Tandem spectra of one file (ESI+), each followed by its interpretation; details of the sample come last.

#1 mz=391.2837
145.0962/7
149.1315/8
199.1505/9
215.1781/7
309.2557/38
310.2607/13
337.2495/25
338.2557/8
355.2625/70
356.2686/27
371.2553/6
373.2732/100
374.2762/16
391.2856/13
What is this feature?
Tentative: 12-Ketolithocholic acid (C24H38O4, [M+H]+), CC(CCC(=O)O)C1CCC2C3CCC4CC(O)CCC4(C)C3CC(=O)C12C, or a close isomer. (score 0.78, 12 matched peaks). Eluted at 304 s.
Peaks:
- 149.1315: C11H17+
- 215.1781: C16H23+
- 309.2557: C23H33+
- 355.2625: C24H35O2+
- 373.2732: C24H37O3+
- 391.2856: C24H39O4+ (precursor)

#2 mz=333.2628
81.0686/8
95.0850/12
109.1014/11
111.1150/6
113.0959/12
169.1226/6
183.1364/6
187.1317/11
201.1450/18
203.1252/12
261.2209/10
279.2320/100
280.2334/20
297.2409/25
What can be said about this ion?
Likely formula C18H36O5 ([M+H]+, ion C18H37O5+). Estimated probability 0.97. Eluted at 285 s.
Structure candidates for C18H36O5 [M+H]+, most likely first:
- 10,11,12-trihydroxyoctadecanoic acid, CCCCCCC(O)C(O)C(O)CCCCCCCCC(=O)O (0.09)
- 9,11,12-trihydroxyoctadecanoic acid, CCCCCCC(O)C(O)CC(O)CCCCCCCC(=O)O (0.04)
- 9,10,12-trihydroxyoctadecanoic acid, CCCCCCC(O)CC(O)C(O)CCCCCCCC(=O)O (0.04)
- Isophloionolic acid, O=C(O)CCCCCCCC(O)C(O)CCCCCCCCO (0.03)
- other (0.80)
Peaks:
- 95.0850: C7H11+
- 109.1014: C8H13+
- 113.0959: C7H13O+
- 169.1226: C10H17O2+
- 187.1317: C10H19O3+
- 261.2209: C18H29O+
- 279.2320: C18H31O2+
- 297.2409: C18H33O3+

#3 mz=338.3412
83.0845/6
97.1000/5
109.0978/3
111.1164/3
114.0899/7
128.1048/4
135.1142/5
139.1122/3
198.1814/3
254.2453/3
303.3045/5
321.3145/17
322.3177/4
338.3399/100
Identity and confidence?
Likely formula C22H43NO ([M+H]+, ion C22H44NO+). Estimated probability 0.96. Eluted at 502 s.
Peaks:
- 83.0845: C6H11+
- 97.1000: C7H13+
- 111.1164: C8H15+
- 139.1122: C9H15O+
- 303.3045: C22H39+
- 321.3145: C22H41O+
- 338.3399: C22H44NO+ (precursor)

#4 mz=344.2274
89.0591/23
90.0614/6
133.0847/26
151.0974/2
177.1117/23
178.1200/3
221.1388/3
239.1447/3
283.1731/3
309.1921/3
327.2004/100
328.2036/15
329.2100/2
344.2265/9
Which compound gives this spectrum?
Best structure, with high confidence: heptaethylene glycol, OCCOCCOCCOCCOCCOCCOCCO (C14H30O8, [M+NH4]+). Estimated probability 0.96. Eluted at 140 s.
Structure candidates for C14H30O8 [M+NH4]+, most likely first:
- heptaethylene glycol, OCCOCCOCCOCCOCCOCCOCCO (0.96)
- other (0.04)
Peaks:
- 89.0591: C4H9O2+ (*CCOCCO)
- 133.0847: C6H13O3+ (*CCOCCOCCO)
- 177.1117: C8H17O4+ (*CCOCCOCCOCCO)
- 327.2004: C14H31O8+
- 344.2265: C14H34NO8+ (precursor)

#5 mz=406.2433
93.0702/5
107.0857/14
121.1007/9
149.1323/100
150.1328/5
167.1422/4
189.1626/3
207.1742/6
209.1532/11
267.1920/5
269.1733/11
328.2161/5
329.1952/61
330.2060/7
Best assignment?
Likely formula C19H32O8 ([M+NH4]+, ion C19H36NO8+). Estimated probability 0.97. Eluted at 312 s.
Peaks:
- 93.0702: C7H9+
- 107.0857: C8H11+
- 121.1007: C9H13+
- 149.1323: C11H17+
- 207.1742: C14H23O+
- 209.1532: C13H21O2+
- 269.1733: C15H25O4+
- 329.1952: C17H29O6+

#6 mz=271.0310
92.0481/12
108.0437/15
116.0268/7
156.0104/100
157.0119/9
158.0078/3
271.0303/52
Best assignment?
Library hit: sulfamethizole; C9H10N4O2S2; [M+H]+; Cc1nnc(NS(=O)(=O)c2ccc(N)cc2)s1. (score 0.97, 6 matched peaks). Eluted at 148 s.
Peaks:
- 108.0437: C6H6NO+
- 116.0268: C3H6N3S+
- 156.0104: C6H6NO2S+ (*S(=O)(=O)c1ccc(N)cc1)
- 271.0303: C9H11N4O2S2+ (precursor)

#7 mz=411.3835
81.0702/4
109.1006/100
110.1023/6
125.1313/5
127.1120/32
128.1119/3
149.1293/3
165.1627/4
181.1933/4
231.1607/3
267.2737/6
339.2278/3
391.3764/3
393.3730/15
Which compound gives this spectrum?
The ion is C26H51O3+. Estimated probability 1.00. Eluted at 500 s.
Peaks:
- 81.0702: C6H9+
- 109.1006: C8H13+
- 125.1313: C9H17+
- 127.1120: C8H15O+
- 393.3730: C26H49O2+

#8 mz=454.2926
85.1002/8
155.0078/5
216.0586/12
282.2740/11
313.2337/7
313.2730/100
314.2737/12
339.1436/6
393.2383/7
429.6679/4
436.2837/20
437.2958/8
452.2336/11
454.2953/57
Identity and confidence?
Lipid: LPE 16:0 (C21H44NO7P, [M+H]+). Eluted at 347 s.
Peaks:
- 85.1002: C6H13+
- 313.2730: C19H37O3+
- 393.2383: C19H38O6P+
- 436.2837: C21H43NO6P+
- 454.2953: C21H45NO7P+ (precursor)

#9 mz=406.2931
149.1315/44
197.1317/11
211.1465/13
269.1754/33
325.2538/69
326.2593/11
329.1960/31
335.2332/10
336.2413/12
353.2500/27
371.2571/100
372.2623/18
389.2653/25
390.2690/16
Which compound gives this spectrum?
Likely formula C24H36O4 ([M+NH4]+, ion C24H40NO4+). Estimated probability 0.94. Eluted at 306 s.
Structure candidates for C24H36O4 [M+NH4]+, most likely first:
- 3,12-Diketocholanic acid, CC(CCC(=O)O)C1CCC2C3CCC4CC(=O)CCC4(C)C3CC(=O)C12C (0.40)
- 3,7-Diketocholanic acid, CC(CCC(=O)O)C1CCC2C3C(=O)CC4CC(=O)CCC4(C)C3CCC12C (0.03)
- other (0.57)
Peaks:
- 149.1315: C11H17+
- 197.1317: C15H17+
- 211.1465: C16H19+
- 269.1754: C15H25O4+
- 325.2538: C23H33O+
- 371.2571: C24H35O3+

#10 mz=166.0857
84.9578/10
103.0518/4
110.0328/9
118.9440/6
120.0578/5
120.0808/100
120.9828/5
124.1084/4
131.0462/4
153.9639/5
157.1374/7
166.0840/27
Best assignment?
The ion is C9H12NO2+. Estimated probability 1.00. Eluted at 38 s.
Structure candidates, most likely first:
- Cinnamic acid, O=C(O)C=Cc1ccccc1 as [M+NH4]+ (0.30)
- Phenylalanine, NC(Cc1ccccc1)C(=O)O as [M+H]+ (0.09)
- other (0.61)
Peaks:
- 120.0808: C8H10N+
- 166.0840: C9H12NO2+ (precursor)

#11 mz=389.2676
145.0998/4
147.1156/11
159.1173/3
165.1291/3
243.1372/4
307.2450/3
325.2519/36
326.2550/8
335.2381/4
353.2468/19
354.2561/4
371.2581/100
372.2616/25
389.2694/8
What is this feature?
The ion is C24H37O4+. Class: Steroids and steroid derivatives. Estimated probability 1.00. Possibly an in-source product of scan 9. Eluted at 308 s.
Peaks:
- 147.1156: C11H15+
- 325.2519: C23H33O+
- 353.2468: C24H33O2+
- 371.2581: C24H35O3+
- 389.2694: C24H37O4+ (precursor)

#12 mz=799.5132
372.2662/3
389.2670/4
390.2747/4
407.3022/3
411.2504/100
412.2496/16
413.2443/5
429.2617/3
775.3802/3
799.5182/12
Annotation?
Tentative composition C48H72NaO8+. Estimated probability 0.86. Eluted at 307 s.

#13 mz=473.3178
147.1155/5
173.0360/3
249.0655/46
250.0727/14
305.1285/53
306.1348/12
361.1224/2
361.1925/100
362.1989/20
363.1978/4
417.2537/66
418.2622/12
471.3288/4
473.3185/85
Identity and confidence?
Likely formula C29H45O3P ([M+H]+, ion C29H46O3P+). Estimated probability 0.94. Eluted at 501 s.
Structure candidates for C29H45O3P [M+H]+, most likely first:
- CC(C)(C)c1ccc(OP(C)(=O)Oc2ccc(C(C)(C)C)cc2C(C)(C)C)c(C(C)(C)C)c1 (0.25)
- bis(2,4-ditert-butylphenyl) methyl phosphite, COP(Oc1ccc(C(C)(C)C)cc1C(C)(C)C)Oc1ccc(C(C)(C)C)cc1C(C)(C)C (0.14)
- Cc1cc(C(C)(C)C)c(OP(O)Oc2ccc(C(C)(C)C)cc2C(C)(C)C)c(C(C)(C)C)c1 (0.11)
- other (0.50)
Peaks:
- 249.0655: C13H14O3P+
- 305.1285: C17H22O3P+
- 361.1925: C21H30O3P+
- 362.1989: C21H31O3P+•
- 417.2537: C25H38O3P+
- 418.2622: C25H39O3P+•
- 473.3185: C29H46O3P+ (precursor)

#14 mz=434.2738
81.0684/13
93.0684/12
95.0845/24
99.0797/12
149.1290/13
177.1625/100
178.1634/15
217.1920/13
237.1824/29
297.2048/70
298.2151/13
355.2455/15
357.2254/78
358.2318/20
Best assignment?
Likely formula C21H36O8 ([M+NH4]+, ion C21H40NO8+). Estimated probability 0.97. Eluted at 341 s.
Structure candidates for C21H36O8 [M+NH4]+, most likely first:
- [7-acetyloxy-4,4-bis(3-acetyloxypropyl)heptyl] acetate, CC(=O)OCCCC(CCCOC(C)=O)(CCCOC(C)=O)CCCOC(C)=O (0.07)
- [(2S,3S,4R)-2,3,4-triacetyloxytridecyl] acetate, CCCCCCCCCC(OC(C)=O)C(OC(C)=O)C(COC(C)=O)OC(C)=O (0.05)
- other (0.88)
Peaks:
- 95.0845: C7H11+
- 99.0797: C6H11O+
- 177.1625: C13H21+
- 297.2048: C17H29O4+
- 298.2151: C20H28NO+
- 355.2455: C20H35O5+
- 357.2254: C19H33O6+

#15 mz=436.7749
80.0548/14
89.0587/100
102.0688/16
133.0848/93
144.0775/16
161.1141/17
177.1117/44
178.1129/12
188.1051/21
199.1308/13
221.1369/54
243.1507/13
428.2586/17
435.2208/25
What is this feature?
Unassigned. Eluted at 197 s.

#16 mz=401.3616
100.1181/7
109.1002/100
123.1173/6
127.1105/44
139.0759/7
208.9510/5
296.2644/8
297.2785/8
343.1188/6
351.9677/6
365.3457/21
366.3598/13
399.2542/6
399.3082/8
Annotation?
The ion is C24H49O4+. This ion alone may not settle the call. Estimated probability 0.96. Eluted at 468 s.
Peaks:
- 109.1002: C8H13+
- 123.1173: C9H15+
- 127.1105: C8H15O+
- 139.0759: C8H11O2+
- 297.2785: C19H37O2+

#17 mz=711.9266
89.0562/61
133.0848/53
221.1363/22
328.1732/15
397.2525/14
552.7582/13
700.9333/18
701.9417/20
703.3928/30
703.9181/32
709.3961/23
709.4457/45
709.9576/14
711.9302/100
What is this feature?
Unknown. Eluted at 223 s.

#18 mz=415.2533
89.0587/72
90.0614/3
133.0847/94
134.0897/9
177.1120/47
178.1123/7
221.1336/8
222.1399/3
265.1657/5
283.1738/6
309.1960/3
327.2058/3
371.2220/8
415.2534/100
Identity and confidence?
Nonaethylene glycol, C18H38O10, [M+H]+, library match (level 2). SMILES OCCOCCOCCOCCOCCOCCOCCOCCOCCO. Eluted at 156 s.
Peaks:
- 89.0587: C4H9O2+ (*CCOCCO)
- 133.0847: C6H13O3+ (*CCOCCOCCO)
- 177.1120: C8H17O4+ (*CCOCCOCCOCCO)
- 265.1657: C12H25O6+ (*CCOCCOCCOCCOCCOCCO)
- 283.1738: C12H27O7+ (*OCCOCCOCCOCCOCCOCCO)
- 415.2534: C18H39O10+ (precursor)

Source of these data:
Organism or sample type: Homo sapiens
Acquired on: maXis impact HD
Material: stool (fecal swab)
Method: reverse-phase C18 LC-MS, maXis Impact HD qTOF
Extract: 90% ethanol-water
Dataset: American Gut Phase 1 - Metabolomics
Keywords: human, stool, fecal, metabolome
MassIVE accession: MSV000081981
